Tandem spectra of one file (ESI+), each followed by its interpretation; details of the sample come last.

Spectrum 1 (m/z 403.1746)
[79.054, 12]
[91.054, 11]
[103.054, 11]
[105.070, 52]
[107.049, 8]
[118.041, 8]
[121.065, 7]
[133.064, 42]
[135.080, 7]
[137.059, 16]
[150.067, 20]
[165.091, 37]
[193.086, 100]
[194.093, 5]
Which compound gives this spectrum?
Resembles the [M+H-H2O]+ spectrum of 2-(4-Allyl-2,6-dimethoxyphenoxy)-1-(3,4,5-trimethoxyphenyl)-1-propanol (C=CCc1cc(OC)c(OC(C)C(O)c2cc(OC)c(OC)c(OC)c2)c(OC)c1, m/z 401.1959); the precursor differs by +O -CH2. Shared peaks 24, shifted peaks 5. Ion formula C22H27O7+. The link is tentative. Collision energy 27.5.
Peak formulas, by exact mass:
- 193.086: C11H13O3+
- 165.091: C10H13O2+
- 150.067: C9H10O2+•
- 137.059: C8H9O2+
- 135.080: C9H11O+
- 133.064: C9H9O+
- 121.065: C8H9O+
- 107.049: C7H7O+
- 105.070: C8H9+
- 103.054: C8H7+
- 91.054: C7H7+
- 79.054: C6H7+

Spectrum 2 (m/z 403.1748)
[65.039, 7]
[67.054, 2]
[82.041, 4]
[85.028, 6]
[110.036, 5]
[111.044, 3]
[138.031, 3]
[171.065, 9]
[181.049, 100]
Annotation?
Best ion formula, uncertain: C22H27O7+. Collision energy 27.5.
Peak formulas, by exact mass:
- 181.049: C9H9O4+
- 171.065: C8H11O4+
- 85.028: C4H5O2+
- 65.039: C5H5+

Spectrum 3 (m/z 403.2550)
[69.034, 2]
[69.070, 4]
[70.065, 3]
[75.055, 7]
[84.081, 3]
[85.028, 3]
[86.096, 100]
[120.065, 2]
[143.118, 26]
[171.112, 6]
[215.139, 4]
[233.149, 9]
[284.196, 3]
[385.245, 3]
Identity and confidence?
Ion C18H35N4O6+, likely [M+H]+ of C18H34N4O6; structure open. Class: Polypeptides. Collision energy 27.5.
Peak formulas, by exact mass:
- 233.149: C10H21N2O4+ (loss of C8H14N2O2)
- 171.112: C8H15N2O2+
- 143.118: C7H15N2O+
- 86.096: C5H12N+
- 75.055: C2H7N2O+

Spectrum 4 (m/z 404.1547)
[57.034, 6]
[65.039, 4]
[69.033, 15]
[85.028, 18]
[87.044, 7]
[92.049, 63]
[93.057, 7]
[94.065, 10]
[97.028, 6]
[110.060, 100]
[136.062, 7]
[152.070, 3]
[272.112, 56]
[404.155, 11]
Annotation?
Ion formula C17H26NO10+; adduct and structure open. Collision energy 27.5.
Peak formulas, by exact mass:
- 404.155: C17H26NO10+ precursor
- 272.112: C12H18NO6+ (loss of C5H8O4)
- 110.060: C6H8NO+
- 97.028: C5H5O2+
- 94.065: C6H8N+
- 92.049: C6H6N+
- 87.044: C4H7O2+
- 85.028: C4H5O2+
- 69.033: C4H5O+
- 57.034: C3H5O+

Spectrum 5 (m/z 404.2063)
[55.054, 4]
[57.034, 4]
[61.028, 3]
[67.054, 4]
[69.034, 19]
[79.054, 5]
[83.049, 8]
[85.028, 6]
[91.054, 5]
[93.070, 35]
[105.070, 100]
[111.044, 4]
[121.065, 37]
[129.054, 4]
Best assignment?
Ion C22H30NO6+, likely [M+NH4]+ of C22H26O6; structure open. Collision energy 27.5.
Structure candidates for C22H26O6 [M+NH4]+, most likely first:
- Cc1ccc(C2OC3COC(c4ccc(C)cc4)OC3C(C(O)CO)O2)cc1 0.47
- Cc1ccc(C2OCC(C(O)C(O)C3COC(c4ccc(C)cc4)O3)O2)cc1 0.09
- Cc1ccccc1C1OC2COC(c3ccccc3C)OC2C(C(O)CO)O1 0.04
- Cc1ccc(C2OCC(C3OC(c4ccc(C)cc4)OC3C(O)CO)O2)cc1 0.03
- something else 0.37
Peak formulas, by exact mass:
- 121.065: C8H9O+
- 105.070: C8H9+
- 93.070: C7H9+
- 91.054: C7H7+
- 85.028: C4H5O2+
- 83.049: C5H7O+
- 79.054: C6H7+
- 69.034: C4H5O+
- 67.054: C5H7+
- 57.034: C3H5O+

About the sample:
Source given for the study: Manihot esculenta
Acquired on: Q Exactive
Study: Reference metabolome of Manihot esculenta, several tissues, redundant spectra removed
